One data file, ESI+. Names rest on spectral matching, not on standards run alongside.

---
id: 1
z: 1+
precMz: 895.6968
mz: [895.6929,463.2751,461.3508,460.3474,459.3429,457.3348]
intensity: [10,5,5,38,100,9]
ion: ["C54H96NaO8+ precursor",null,null,null,"C27H48NaO4+",null]
Interpretation: The ion is C54H96NaO8+. Class: Steroids and steroid derivatives. Estimated probability 1.00. Elutes at 358 s.

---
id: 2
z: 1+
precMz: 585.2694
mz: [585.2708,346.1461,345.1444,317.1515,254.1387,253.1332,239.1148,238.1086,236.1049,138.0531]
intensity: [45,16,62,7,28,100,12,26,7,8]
ion: ["C33H37N4O6+ precursor",null,"C18H21N2O5+",null,null,"C16H17N2O+",null,null,null,null]
Interpretation: Likely formula C33H36N4O6 ([M+H]+, ion C33H37N4O6+). Estimated probability 0.95. Elutes at 346 s.
Candidates for C33H36N4O6 [M+H]+, with the chance of each: C=CC1=C(C)C(=Cc2[nH]c(Cc3[nH]c(C=C4NC(=O)C(C)=C4CCC(=O)O)c(CCC(=O)O)c3C)c(C)c2C=C)NC1=O (7%) | C=CC1=C(C)C(=O)NC1=Cc1[nH]c(Cc2[nH]c(C=C3NC(=O)C(C)=C3CCC(=O)O)c(CCC(=O)O)c2C)c(C)c1C=C (6%) | C=CC1=C(C)C(=O)NC1=Cc1[nH]c(Cc2[nH]c(C=C3NC(=O)C(C)=C3CCC(=O)O)c(CCC(=O)O)c2C)c(C=C)c1C (5%) | not listed (82%)

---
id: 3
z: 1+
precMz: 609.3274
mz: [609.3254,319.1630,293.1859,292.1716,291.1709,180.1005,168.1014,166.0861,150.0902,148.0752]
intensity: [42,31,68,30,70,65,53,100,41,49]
ion: ["C33H45N4O7+ precursor",null,"C16H25N2O3+",null,"C16H23N2O3+","C8H12N4O+•","C9H14NO2+","C9H12NO2+","C9H12NO+","C9H10NO+"]
Interpretation: Likely formula C33H44N4O7 ([M+H]+, ion C33H45N4O7+). Class: Tetrapyrroles and derivatives. Estimated probability 0.93. Elutes at 289 s.

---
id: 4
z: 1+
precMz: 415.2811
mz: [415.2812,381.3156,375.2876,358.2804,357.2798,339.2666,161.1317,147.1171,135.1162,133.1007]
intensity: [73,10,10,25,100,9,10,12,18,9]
ion: ["C24H40NaO4+ precursor",null,null,null,"C24H37O2+ loss of H3NaO2",null,"C12H17+","C11H15+","C10H15+","C10H13+"]
Interpretation: The ion is C24H40NaO4+. Class: Steroids and steroid derivatives. Estimated probability 1.00. Elutes at 333 s.

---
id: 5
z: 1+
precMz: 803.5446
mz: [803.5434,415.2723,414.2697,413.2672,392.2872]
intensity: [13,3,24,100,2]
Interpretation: The ion is C48H76NaO8+. Estimated probability 1.00. Elutes at 338 s.

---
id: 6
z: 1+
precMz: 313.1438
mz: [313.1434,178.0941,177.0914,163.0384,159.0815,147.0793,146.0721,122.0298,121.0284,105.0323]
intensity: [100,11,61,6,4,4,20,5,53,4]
ion: ["C19H21O4+ precursor",null,"C11H13O2+","C9H7O3+",null,"C10H11O+","C10H10O+•",null,"C7H5O2+",null]
Interpretation: The ion is C19H21O4+. Estimated probability 0.99. Elutes at 330 s.

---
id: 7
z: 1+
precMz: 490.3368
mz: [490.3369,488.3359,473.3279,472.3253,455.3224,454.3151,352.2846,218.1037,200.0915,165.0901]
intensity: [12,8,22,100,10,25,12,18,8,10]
ion: ["C25H48NO8+ precursor",null,null,"C25H46NO7+ loss of H2O",null,"C25H44NO6+ loss of 2 H2O","C21H38NO3+",null,"C9H14NO4+","C10H13O2+"]
Interpretation: Ion C25H48NO8+; neutral C25H47NO8, RDBE 3; structure open. Elutes at 343 s.

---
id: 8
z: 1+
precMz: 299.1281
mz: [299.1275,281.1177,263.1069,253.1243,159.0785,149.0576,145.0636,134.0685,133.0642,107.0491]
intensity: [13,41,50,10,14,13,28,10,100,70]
ion: ["C18H19O4+ precursor","C18H17O3+ loss of H2O","C18H15O2+ loss of 2 H2O",null,null,null,"C10H9O+",null,"C9H9O+","C7H7O+"]
Interpretation: Neutral formula C18H18O4 ([M+H]+); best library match Enterolactone, SMILES O=C1OCC(Cc2cccc(O)c2)C1Cc1cccc(O)c1. Elutes at 283 s.

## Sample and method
Sample origin: Homo sapiens
Instrument: maXis
Study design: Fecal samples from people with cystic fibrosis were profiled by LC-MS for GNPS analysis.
Material: feces
Clinical group: cystic fibrosis
Dataset: CF Fecal study
